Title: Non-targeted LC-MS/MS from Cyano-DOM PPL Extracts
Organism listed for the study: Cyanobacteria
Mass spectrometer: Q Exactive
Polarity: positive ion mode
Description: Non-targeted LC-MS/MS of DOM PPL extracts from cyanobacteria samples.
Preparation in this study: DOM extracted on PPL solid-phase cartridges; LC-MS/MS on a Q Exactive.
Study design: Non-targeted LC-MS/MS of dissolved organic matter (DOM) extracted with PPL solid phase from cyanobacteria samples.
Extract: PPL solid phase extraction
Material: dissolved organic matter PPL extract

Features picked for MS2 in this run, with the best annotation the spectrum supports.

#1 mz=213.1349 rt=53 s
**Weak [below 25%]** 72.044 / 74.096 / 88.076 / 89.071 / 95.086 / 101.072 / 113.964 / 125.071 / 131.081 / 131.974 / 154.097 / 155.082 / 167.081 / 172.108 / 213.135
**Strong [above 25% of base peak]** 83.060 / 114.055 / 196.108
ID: Likely formula C9H16N4O2 ([M+H]+, ion C9H17N4O2+). Likely class: Carboxylic acids and derivatives.
Possible structures for C9H16N4O2 [M+H]+ (probability): 17% N#CCCNCCC(=O)NCCC(N)=O (in silico) | 83% other
Peak formulas, by exact mass: 72.044 C3H6NO+ (loss of C6H11N3O) | 83.060 C4H7N2+ (loss of C5H10N2O2) | 89.071 C3H9N2O+ (loss of C6H8N2O) | 114.055 C5H8NO2+ (loss of C4H9N3) | 167.081 C8H11N2O2+ (loss of CH6N2) | 196.108 C9H14N3O2+ (loss of NH3) | 213.135 precursor

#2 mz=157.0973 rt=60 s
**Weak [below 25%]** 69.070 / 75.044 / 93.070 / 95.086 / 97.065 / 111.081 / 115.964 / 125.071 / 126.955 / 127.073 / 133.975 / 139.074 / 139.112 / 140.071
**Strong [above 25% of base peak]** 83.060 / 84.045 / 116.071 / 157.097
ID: Composition C7H13N2O2+; not identified further.
Peak formulas, by exact mass: 75.044 C3H7O2+ (loss of C4H6N2) | 83.060 C4H7N2+ (loss of C3H6O2) | 84.045 C4H6NO+ (loss of C3H7NO) | 116.071 C5H10NO2+ (loss of C2H3N) | 157.097 precursor

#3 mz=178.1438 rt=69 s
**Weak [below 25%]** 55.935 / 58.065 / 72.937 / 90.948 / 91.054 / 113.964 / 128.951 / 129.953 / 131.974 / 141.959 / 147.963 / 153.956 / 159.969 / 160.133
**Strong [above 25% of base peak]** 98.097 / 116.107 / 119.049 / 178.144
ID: Likely formula C8H19NO3 ([M+H]+, ion C8H20NO3+). Likely class: Organooxygen compounds.
Peak formulas, by exact mass: 58.065 C3H8N+ (loss of C5H12O3) | 91.054 C7H7+ (loss of CH13NO3) | 98.097 C6H12N+ (loss of C2H8O3) | 116.107 C6H14NO+ (loss of C2H6O2) | 160.133 C8H18NO2+ (loss of H2O) | 178.144 precursor

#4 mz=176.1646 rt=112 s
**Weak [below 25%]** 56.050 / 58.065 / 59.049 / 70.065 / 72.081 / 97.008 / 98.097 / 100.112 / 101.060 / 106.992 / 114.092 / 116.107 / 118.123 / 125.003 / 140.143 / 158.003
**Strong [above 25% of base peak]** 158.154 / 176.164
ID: Likely formula C9H21NO2 ([M+H]+, ion C9H22NO2+).
Possible structures for C9H21NO2 [M+H]+ (probability): 13% 1-[2-hydroxypropyl(propyl)amino]propan-2-ol, CCCN(CC(C)O)CC(C)O | 87% other
Peak formulas, by exact mass: 58.065 C3H8N+ (loss of C6H14O2) | 59.049 C3H7O+ (loss of C6H15NO) | 98.097 C6H12N+ (loss of C3H10O2) | 100.112 C6H14N+ (loss of C3H8O2) | 114.092 C6H12NO+ (loss of C3H10O) | 116.107 C6H14NO+ (loss of C3H8O) | 118.123 C6H16NO+ (loss of C3H6O) | 140.143 C9H18N+ (loss of 2 H2O) | 158.154 C9H20NO+ (loss of H2O) | 176.164 precursor

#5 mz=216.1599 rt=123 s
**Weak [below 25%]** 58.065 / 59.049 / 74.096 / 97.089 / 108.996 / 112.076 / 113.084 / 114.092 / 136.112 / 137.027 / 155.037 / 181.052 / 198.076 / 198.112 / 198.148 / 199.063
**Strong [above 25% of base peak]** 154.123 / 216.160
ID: Likely formula C11H21NO3 ([M+H]+, ion C11H22NO3+).
Peak formulas, by exact mass: 58.065 C3H8N+ (loss of C8H14O3) | 59.049 C3H7O+ (loss of C8H15NO2) | 74.096 C4H12N+ (loss of C7H10O3) | 112.076 C6H10NO+ (loss of C5H12O2) | 114.092 C6H12NO+ (loss of C5H10O2) | 136.112 C9H14N+ (loss of C2H8O3) | 154.123 C9H16NO+ (loss of C2H6O2) | 216.160 precursor

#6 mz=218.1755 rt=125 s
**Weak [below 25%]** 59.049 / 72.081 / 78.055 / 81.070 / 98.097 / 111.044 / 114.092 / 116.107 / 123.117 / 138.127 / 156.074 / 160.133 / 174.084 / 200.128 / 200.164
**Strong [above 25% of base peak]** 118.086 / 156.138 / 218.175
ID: Composition C11H24NO3+; not identified further.
Peak formulas, by exact mass: 59.049 C3H7O+ (loss of C8H17NO2) | 72.081 C4H10N+ (loss of C7H14O3) | 78.055 C2H8NO2+ (loss of C9H16O) | 81.070 C6H9+ (loss of C5H15NO3) | 98.097 C6H12N+ (loss of C5H12O3) | 111.044 C6H7O2+ (loss of C5H17NO) | 114.092 C6H12NO+ (loss of C5H12O2) | 116.107 C6H14NO+ (loss of C5H10O2) | 118.086 C5H12NO2+ (loss of C6H12O) | 123.117 C9H15+ (loss of C2H9NO3) | 138.127 C9H16N+ (loss of C2H8O3) | 156.138 C9H18NO+ (loss of C2H6O2) | 160.133 C8H18NO2+ (loss of C3H6O) | 200.164 C11H22NO2+ (loss of H2O) | 218.175 precursor

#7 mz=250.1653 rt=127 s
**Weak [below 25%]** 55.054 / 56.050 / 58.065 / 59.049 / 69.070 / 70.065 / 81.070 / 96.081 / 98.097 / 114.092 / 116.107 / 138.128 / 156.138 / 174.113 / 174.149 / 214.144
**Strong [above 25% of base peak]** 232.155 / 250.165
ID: Likely formula C11H23NO5 ([M+H]+, ion C11H24NO5+).
Peak formulas, by exact mass: 59.049 C3H7O+ (loss of C8H17NO4) | 81.070 C6H9+ (loss of C5H15NO5) | 98.097 C6H12N+ (loss of C5H12O5) | 114.092 C6H12NO+ (loss of C5H12O4) | 116.107 C6H14NO+ (loss of C5H10O4) | 138.128 C9H16N+ (loss of C2H8O5) | 156.138 C9H18NO+ (loss of C2H6O4) | 174.113 C8H16NO3+ (loss of C3H8O2) | 174.149 C9H20NO2+ (loss of C2H4O3) | 214.144 C11H20NO3+ (loss of 2 H2O) | 232.155 C11H22NO4+ (loss of H2O) | 250.165 precursor

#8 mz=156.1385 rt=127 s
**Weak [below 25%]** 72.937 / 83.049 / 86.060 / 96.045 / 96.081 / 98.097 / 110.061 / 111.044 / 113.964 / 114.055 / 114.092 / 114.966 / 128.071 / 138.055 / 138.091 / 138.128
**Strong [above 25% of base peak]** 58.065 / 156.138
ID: Composition C9H18NO+; not identified further. Possibly formed in the source.
Peak formulas, by exact mass: 58.065 C3H8N+ (loss of C6H10O) | 83.049 C5H7O+ (loss of C4H11N) | 86.060 C4H8NO+ (loss of C5H10) | 96.081 C6H10N+ (loss of C3H8O) | 98.097 C6H12N+ (loss of C3H6O) | 114.092 C6H12NO+ (loss of C3H6) | 138.128 C9H16N+ (loss of H2O) | 156.138 precursor

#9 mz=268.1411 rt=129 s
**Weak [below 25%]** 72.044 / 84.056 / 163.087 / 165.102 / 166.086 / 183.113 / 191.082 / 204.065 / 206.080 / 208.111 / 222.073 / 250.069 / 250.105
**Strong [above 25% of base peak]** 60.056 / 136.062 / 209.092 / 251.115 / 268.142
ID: Best ion formula, uncertain: C11H18N5O3+.
Peak formulas, by exact mass: 72.044 C3H6NO+ (loss of C8H12N4O2) | 84.056 C3H6N3+ (loss of C8H12N2O3) | 136.062 C5H6N5+ (loss of C6H12O3) | 163.087 C9H11N2O+ (loss of C2H7N3O2) | 165.102 C9H13N2O+ (loss of C2H5N3O2) | 166.086 C9H12NO2+ (loss of C2H6N4O) | 183.113 C9H15N2O2+ (loss of C2H3N3O) | 191.082 C10H11N2O2+ (loss of CH7N3O) | 209.092 C10H13N2O3+ (loss of CH5N3) | 250.105 C11H14N4O3+• | 251.115 C11H15N4O3+ (loss of NH3) | 268.142 precursor

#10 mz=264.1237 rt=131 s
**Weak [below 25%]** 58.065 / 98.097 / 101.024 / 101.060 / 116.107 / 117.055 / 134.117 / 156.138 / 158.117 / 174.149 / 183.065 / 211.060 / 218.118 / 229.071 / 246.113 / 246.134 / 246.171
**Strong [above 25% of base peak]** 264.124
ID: Composition C14H18NO4+; not identified further.
Peak formulas, by exact mass: 58.065 C3H8N+ | 98.097 C6H12N+ (loss of C8H6O4) | 101.024 C4H5O3+ (loss of C10H13NO) | 101.060 C5H9O2+ (loss of C9H9NO2) | 116.107 C6H14NO+ (loss of C8H4O3) | 117.055 C5H9O3+ (loss of C9H9NO) | 183.065 C9H11O4+ (loss of C5H7N) | 218.118 C13H16NO2+ (loss of CH2O2) | 246.113 C14H16NO3+ (loss of H2O) | 264.124 precursor

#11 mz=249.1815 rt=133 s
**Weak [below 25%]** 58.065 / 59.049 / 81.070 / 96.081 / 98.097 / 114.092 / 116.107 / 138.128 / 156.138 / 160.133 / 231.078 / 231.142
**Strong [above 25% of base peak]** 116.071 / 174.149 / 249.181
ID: Likely formula C11H24N2O4 ([M+H]+, ion C11H25N2O4+).
Peak formulas, by exact mass: 59.049 C3H7O+ (loss of C8H18N2O3) | 98.097 C6H12N+ (loss of C5H13NO4) | 116.071 C5H10NO2+ (loss of C6H15NO2) | 116.107 C6H14NO+ (loss of C5H11NO3) | 156.138 C9H18NO+ (loss of C2H7NO3) | 174.149 C9H20NO2+ (loss of C2H5NO2) | 249.181 precursor

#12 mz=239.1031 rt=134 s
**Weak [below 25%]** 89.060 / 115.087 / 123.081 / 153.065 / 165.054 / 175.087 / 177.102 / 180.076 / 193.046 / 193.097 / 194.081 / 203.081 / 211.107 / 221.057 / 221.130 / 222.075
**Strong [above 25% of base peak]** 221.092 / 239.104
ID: Likely formula C11H14N2O4 ([M+H]+, ion C11H15N2O4+).
Peak formulas, by exact mass: 89.060 C4H9O2+ (loss of C7H6N2O2) | 115.087 C5H11N2O+ (loss of C6H4O3) | 123.081 C8H11O+ (loss of C3H4N2O3) | 165.054 C9H9O3+ (loss of C2H6N2O) | 175.087 C10H11N2O+ (loss of CH2O2 + H2O) | 177.102 C10H13N2O+ (loss of CH2O3) | 193.097 C10H13N2O2+ (loss of CH2O2) | 194.081 C10H12NO3+ (loss of CH3NO) | 203.081 C11H11N2O2+ (loss of 2 H2O) | 211.107 C10H15N2O3+ (loss of CO) | 221.092 C11H13N2O3+ (loss of H2O) | 222.075 C11H12NO4+ (loss of NH3) | 239.104 precursor

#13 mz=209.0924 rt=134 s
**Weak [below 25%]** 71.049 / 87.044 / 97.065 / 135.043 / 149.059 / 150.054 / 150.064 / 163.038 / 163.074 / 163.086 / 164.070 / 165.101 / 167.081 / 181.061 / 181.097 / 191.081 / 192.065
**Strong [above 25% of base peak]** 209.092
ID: Composition C10H13N2O3+; not identified further.
Peak formulas, by exact mass: 71.049 C4H7O+ (loss of C6H6N2O2) | 87.044 C4H7O2+ (loss of C6H6N2O) | 97.065 C6H9O+ (loss of C4H4N2O2) | 135.043 C8H7O2+ (loss of C2H6N2O) | 149.059 C9H9O2+ (loss of CH4N2O) | 163.038 C9H7O3+ (loss of CH6N2) | 163.086 C9H11N2O+ (loss of CH2O2) | 164.070 C9H10NO2+ (loss of CH3NO) | 167.081 C8H11N2O2+ (loss of C2H2O) | 181.061 C8H9N2O3+ (loss of C2H4) | 181.097 C9H13N2O2+ (loss of CO) | 191.081 C10H11N2O2+ (loss of H2O) | 209.092 precursor

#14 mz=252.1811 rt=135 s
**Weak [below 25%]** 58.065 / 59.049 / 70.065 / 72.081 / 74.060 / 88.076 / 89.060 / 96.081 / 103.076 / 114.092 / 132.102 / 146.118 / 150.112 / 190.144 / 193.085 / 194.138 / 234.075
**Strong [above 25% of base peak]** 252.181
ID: Composition C11H26NO5+; not identified further.
Peak formulas, by exact mass: 59.049 C3H7O+ (loss of C8H19NO4) | 70.065 C4H8N+ (loss of C7H18O5) | 72.081 C4H10N+ (loss of C7H16O5) | 74.060 C3H8NO+ (loss of C8H18O4) | 88.076 C4H10NO+ (loss of C7H16O4) | 96.081 C6H10N+ (loss of C5H16O5) | 103.076 C5H11O2+ (loss of C6H15NO3) | 114.092 C6H12NO+ (loss of C5H14O4) | 132.102 C6H14NO2+ (loss of C5H12O3) | 146.118 C7H16NO2+ (loss of C4H10O3) | 150.112 C6H16NO3+ (loss of C5H10O2) | 190.144 C9H20NO3+ (loss of C2H6O2) | 194.138 C8H20NO4+ (loss of C3H6O) | 252.181 precursor

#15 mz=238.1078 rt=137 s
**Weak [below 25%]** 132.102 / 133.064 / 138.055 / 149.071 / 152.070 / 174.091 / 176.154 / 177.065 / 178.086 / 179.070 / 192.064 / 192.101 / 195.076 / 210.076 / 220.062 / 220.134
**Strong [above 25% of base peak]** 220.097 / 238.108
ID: Likely formula C12H15NO4 ([M+H]+, ion C12H16NO4+).
Peak formulas, by exact mass: 133.064 C9H9O+ (loss of C3H7NO3) | 138.055 C7H8NO2+ (loss of C5H8O2) | 152.070 C8H10NO2+ (loss of C4H6O2) | 174.091 C11H12NO+ (loss of CH2O2 + H2O) | 178.086 C10H12NO2+ (loss of C2H4O2) | 179.070 C10H11O3+ (loss of C2H5NO) | 192.101 C11H14NO2+ (loss of CH2O2) | 210.076 C10H12NO4+ (loss of C2H4) | 220.097 C12H14NO3+ (loss of H2O) | 238.108 precursor

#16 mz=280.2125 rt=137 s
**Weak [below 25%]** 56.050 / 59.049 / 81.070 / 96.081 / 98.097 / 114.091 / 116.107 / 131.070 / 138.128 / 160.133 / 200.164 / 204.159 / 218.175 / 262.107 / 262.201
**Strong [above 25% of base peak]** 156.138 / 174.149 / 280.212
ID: Composition C13H30NO5+; not identified further.
Peak formulas, by exact mass: 59.049 C3H7O+ | 81.070 C6H9+ (loss of C7H21NO5) | 98.097 C6H12N+ (loss of C7H18O5) | 114.091 C6H12NO+ (loss of C7H18O4) | 116.107 C6H14NO+ (loss of C7H16O4) | 131.070 C6H11O3+ (loss of C7H19NO2) | 138.128 C9H16N+ (loss of C4H14O5) | 160.133 C8H18NO2+ (loss of C5H12O3) | 174.149 C9H20NO2+ (loss of C4H10O3) | 200.164 C11H22NO2+ (loss of C2H8O3) | 218.175 C11H24NO3+ (loss of C2H6O2) | 262.201 C13H28NO4+ (loss of H2O) | 280.212 precursor

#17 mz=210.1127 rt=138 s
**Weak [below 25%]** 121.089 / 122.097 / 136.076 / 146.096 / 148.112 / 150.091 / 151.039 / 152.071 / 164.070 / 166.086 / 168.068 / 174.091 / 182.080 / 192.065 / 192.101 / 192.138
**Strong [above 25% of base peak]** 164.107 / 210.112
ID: Composition C11H16NO3+; not identified further.
Peak formulas, by exact mass: 121.089 C8H11N+• | 122.097 C8H12N+ (loss of C3H4O3) | 150.091 C9H12NO+ (loss of C2H4O2) | 152.071 C8H10NO2+ (loss of C3H6O) | 164.070 C9H10NO2+ (loss of C2H6O) | 164.107 C10H14NO+ (loss of CH2O2) | 174.091 C11H12NO+ (loss of 2 H2O) | 182.080 C9H12NO3+ (loss of C2H4) | 192.101 C11H14NO2+ (loss of H2O) | 210.112 precursor

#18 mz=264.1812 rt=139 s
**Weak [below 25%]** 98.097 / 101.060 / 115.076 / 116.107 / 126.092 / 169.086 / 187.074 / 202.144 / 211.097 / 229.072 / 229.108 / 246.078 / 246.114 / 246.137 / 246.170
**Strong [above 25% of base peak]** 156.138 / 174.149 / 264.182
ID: Best ion formula, uncertain: C12H26NO5+.
Peak formulas, by exact mass: 98.097 C6H12N+ (loss of C6H14O5) | 101.060 C5H9O2+ (loss of C7H17NO3) | 115.076 C6H11O2+ (loss of C6H15NO3) | 116.107 C6H14NO+ (loss of C6H12O4) | 126.092 C7H12NO+ (loss of C5H14O4) | 156.138 C9H18NO+ (loss of C3H8O4) | 169.086 C9H13O3+ (loss of C3H13NO2) | 174.149 C9H20NO2+ (loss of C3H6O3) | 202.144 C10H20NO3+ (loss of C2H6O2) | 246.170 C12H24NO4+ (loss of H2O) | 264.182 precursor

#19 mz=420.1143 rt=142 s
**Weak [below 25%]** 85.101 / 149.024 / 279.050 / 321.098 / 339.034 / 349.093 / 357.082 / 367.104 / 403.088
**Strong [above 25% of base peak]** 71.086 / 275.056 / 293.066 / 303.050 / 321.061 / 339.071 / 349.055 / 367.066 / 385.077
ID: Composition C16H22NO12+; not identified further.
Peak formulas, by exact mass: 71.086 C5H11+ | 85.101 C6H13+ | 149.024 C8H5O3+ | 275.056 C14H11O6+ (loss of C2H11NO6) | 279.050 C13H11O7+ (loss of C3H11NO5) | 293.066 C14H13O7+ (loss of C2H9NO5) | 303.050 C15H11O7+ (loss of CH11NO5) | 321.061 C15H13O8+ (loss of CH9NO4) | 339.034 C14H11O10+ (loss of C2H11NO2) | 339.071 C15H15O9+ (loss of CH7NO3) | 349.055 C16H13O9+ (loss of H9NO3) | 357.082 C15H17O10+ (loss of CH5NO2) | 367.066 C16H15O10+ (loss of 2 H2O + NH3) | 385.077 C16H17O11+ (loss of H2O + NH3) | 403.088 C16H19O12+ (loss of NH3)

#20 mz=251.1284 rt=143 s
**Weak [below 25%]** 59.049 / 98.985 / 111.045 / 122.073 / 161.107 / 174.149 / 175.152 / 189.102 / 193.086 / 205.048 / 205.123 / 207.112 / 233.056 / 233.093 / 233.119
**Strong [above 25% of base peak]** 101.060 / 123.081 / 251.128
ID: Likely formula C14H18O4 ([M+H]+, ion C14H19O4+).
Peak formulas, by exact mass: 59.049 C3H7O+ (loss of C11H12O3) | 101.060 C5H9O2+ (loss of C9H10O2) | 123.081 C8H11O+ (loss of C6H8O3) | 193.086 C11H13O3+ (loss of C3H6O) | 205.123 C13H17O2+ (loss of CH2O2) | 233.119 C14H17O3+ (loss of H2O) | 251.128 precursor

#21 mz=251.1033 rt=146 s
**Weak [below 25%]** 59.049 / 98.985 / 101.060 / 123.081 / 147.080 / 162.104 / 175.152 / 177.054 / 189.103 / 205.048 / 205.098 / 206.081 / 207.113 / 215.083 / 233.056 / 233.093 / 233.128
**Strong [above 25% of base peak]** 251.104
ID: Likely formula C12H14N2O4 ([M+H]+, ion C12H15N2O4+).
Peak formulas, by exact mass: 59.049 C3H7O+ (loss of C9H8N2O3) | 101.060 C5H9O2+ (loss of C7H6N2O2) | 123.081 C8H11O+ (loss of C4H4N2O3) | 147.080 C10H11O+ (loss of C2H4N2O3) | 162.104 C11H14O+• | 189.103 C11H13N2O+ (loss of CH2O3) | 205.098 C11H13N2O2+ (loss of CH2O2) | 206.081 C11H12NO3+ (loss of CH3NO) | 207.113 C11H15N2O2+ (loss of CO2) | 233.093 C12H13N2O3+ (loss of H2O) | 251.104 precursor

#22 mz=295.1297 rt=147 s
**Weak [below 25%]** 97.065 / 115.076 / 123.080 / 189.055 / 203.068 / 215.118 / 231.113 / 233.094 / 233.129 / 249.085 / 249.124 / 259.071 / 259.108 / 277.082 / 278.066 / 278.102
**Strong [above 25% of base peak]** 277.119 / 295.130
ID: Composition C14H19N2O5+; not identified further.
Peak formulas, by exact mass: 97.065 C6H9O+ (loss of C8H10N2O4) | 115.076 C6H11O2+ (loss of C8H8N2O3) | 123.080 C8H11O+ (loss of C6H8N2O4) | 189.055 C11H9O3+ (loss of C3H10N2O2) | 215.118 C13H15N2O+ (loss of CH4O4) | 231.113 C13H15N2O2+ (loss of CH2O2 + H2O) | 233.094 C12H13N2O3+ (loss of C2H6O2) | 233.129 C13H17N2O2+ (loss of CH2O3) | 249.124 C13H17N2O3+ (loss of CH2O2) | 259.108 C14H15N2O3+ (loss of 2 H2O) | 277.119 C14H17N2O4+ (loss of H2O) | 278.102 C14H16NO5+ (loss of NH3) | 295.130 precursor

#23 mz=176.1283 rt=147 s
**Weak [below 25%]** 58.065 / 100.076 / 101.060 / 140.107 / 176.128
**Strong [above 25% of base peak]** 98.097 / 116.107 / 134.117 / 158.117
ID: Likely formula C8H17NO3 ([M+H]+, ion C8H18NO3+).
Possible structures for C8H17NO3 [M+H]+ (probability): 12% N,N-bis(2-hydroxypropyl)acetamide, CC(=O)N(CC(C)O)CC(C)O | 88% other
Peak formulas, by exact mass: 98.097 C6H12N+ (loss of C2H6O3) | 101.060 C5H9O2+ (loss of C3H9NO) | 116.107 C6H14NO+ (loss of C2H4O2) | 134.117 C6H16NO2+ (loss of C2H2O) | 158.117 C8H16NO2+ (loss of H2O) | 176.128 precursor

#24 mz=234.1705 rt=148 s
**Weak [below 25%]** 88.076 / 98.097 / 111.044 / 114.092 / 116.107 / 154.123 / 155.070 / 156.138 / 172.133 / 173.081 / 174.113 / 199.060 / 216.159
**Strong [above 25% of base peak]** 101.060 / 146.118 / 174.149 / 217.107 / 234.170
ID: Likely formula C11H23NO4 ([M+H]+, ion C11H24NO4+). Likely class: Carboxylic acids and derivatives.
Peak formulas, by exact mass: 88.076 C4H10NO+ (loss of C7H14O3) | 98.097 C6H12N+ (loss of C5H12O4) | 101.060 C5H9O2+ (loss of C6H15NO2) | 111.044 C6H7O2+ (loss of C5H17NO2) | 114.092 C6H12NO+ (loss of C5H12O3) | 116.107 C6H14NO+ (loss of C5H10O3) | 146.118 C7H16NO2+ (loss of C4H8O2) | 154.123 C9H16NO+ (loss of C2H8O3) | 156.138 C9H18NO+ (loss of C2H6O3) | 172.133 C9H18NO2+ (loss of C2H6O2) | 174.113 C8H16NO3+ (loss of C3H8O) | 174.149 C9H20NO2+ (loss of C2H4O2) | 216.159 C11H22NO3+ (loss of H2O) | 234.170 precursor

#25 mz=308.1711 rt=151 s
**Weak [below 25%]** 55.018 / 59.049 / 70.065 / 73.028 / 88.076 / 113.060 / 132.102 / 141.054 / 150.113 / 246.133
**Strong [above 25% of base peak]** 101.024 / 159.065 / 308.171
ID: Best ion formula, uncertain: C13H26NO7+.
Peak formulas, by exact mass: 101.024 C4H5O3+ | 141.054 C7H9O3+ (loss of C6H17NO4) | 150.113 C6H16NO3+ (loss of C7H10O4) | 159.065 C7H11O4+ (loss of C6H15NO3) | 308.171 precursor

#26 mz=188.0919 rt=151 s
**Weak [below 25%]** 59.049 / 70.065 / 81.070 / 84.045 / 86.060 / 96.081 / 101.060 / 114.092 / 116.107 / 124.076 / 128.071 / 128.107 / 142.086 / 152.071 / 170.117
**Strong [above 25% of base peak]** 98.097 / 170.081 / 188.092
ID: Likely formula C8H13NO4 ([M+H]+, ion C8H14NO4+).
Peak formulas, by exact mass: 59.049 C3H7O+ (loss of C5H7NO3) | 70.065 C4H8N+ (loss of C4H6O4) | 81.070 C6H9+ (loss of C2H5NO4) | 84.045 C4H6NO+ (loss of C4H8O3) | 86.060 C4H8NO+ (loss of C4H6O3) | 96.081 C6H10N+ (loss of C2H4O4) | 98.097 C6H12N+ (loss of C2H2O4) | 101.060 C5H9O2+ (loss of C3H5NO2) | 114.092 C6H12NO+ (loss of C2H2O3) | 116.107 C6H14NO+ (loss of C2O3) | 124.076 C7H10NO+ (loss of CH2O2 + H2O) | 128.071 C6H10NO2+ (loss of C2H4O2) | 142.086 C7H12NO2+ (loss of CH2O2) | 152.071 C8H10NO2+ (loss of 2 H2O) | 170.081 C8H12NO3+ (loss of H2O) | 188.092 precursor

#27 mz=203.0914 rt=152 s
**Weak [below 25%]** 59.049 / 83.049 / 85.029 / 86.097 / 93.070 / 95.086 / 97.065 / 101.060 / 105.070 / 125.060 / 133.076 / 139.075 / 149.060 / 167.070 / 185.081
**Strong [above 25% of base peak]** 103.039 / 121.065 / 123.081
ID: Composition C9H15O5+; not identified further. Another ion of the same compound would help confirm this.
Peak formulas, by exact mass: 83.049 C5H7O+ (loss of C4H8O4) | 85.029 C4H5O2+ (loss of C5H10O3) | 93.070 C7H9+ (loss of C2H6O5) | 97.065 C6H9O+ (loss of C3H6O4) | 103.039 C4H7O3+ (loss of C5H8O2) | 121.065 C8H9O+ (loss of CH6O4) | 123.081 C8H11O+ (loss of CH4O4) | 125.060 C7H9O2+ (loss of C2H6O3) | 139.075 C8H11O2+ (loss of CH2O2 + H2O) | 167.070 C9H11O3+ (loss of 2 H2O) | 185.081 C9H13O4+ (loss of H2O)

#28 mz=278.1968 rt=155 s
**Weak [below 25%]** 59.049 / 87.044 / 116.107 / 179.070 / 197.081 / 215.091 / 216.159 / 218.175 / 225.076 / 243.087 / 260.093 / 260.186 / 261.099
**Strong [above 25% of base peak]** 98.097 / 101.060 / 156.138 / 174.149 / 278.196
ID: Likely formula C13H27NO5 ([M+H]+, ion C13H28NO5+).
Peak formulas, by exact mass: 59.049 C3H7O+ | 87.044 C4H7O2+ (loss of C9H21NO3) | 98.097 C6H12N+ (loss of C7H16O5) | 101.060 C5H9O2+ (loss of C8H19NO3) | 116.107 C6H14NO+ (loss of C7H14O4) | 156.138 C9H18NO+ (loss of C4H10O4) | 174.149 C9H20NO2+ (loss of C4H8O3) | 216.159 C11H22NO3+ (loss of C2H6O2) | 218.175 C11H24NO3+ (loss of C2H4O2) | 260.186 C13H26NO4+ (loss of H2O) | 278.196 precursor

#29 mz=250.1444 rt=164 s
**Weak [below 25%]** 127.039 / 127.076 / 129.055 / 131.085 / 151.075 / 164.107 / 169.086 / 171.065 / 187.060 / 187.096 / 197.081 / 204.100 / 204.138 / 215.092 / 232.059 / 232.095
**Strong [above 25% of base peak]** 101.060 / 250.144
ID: Composition C14H20NO3+; not identified further.
Peak formulas, by exact mass: 101.060 C5H9O2+ (loss of C9H11NO) | 127.039 C6H7O3+ (loss of C8H13N) | 127.076 C7H11O2+ (loss of C7H9NO) | 129.055 C6H9O3+ (loss of C8H11N) | 131.085 C10H11+ (loss of C4H9NO3) | 151.075 C9H11O2+ (loss of C5H9NO) | 164.107 C10H14NO+ (loss of C4H6O2) | 169.086 C9H13O3+ (loss of C5H7N) | 204.138 C13H18NO+ (loss of CH2O2) | 250.144 precursor
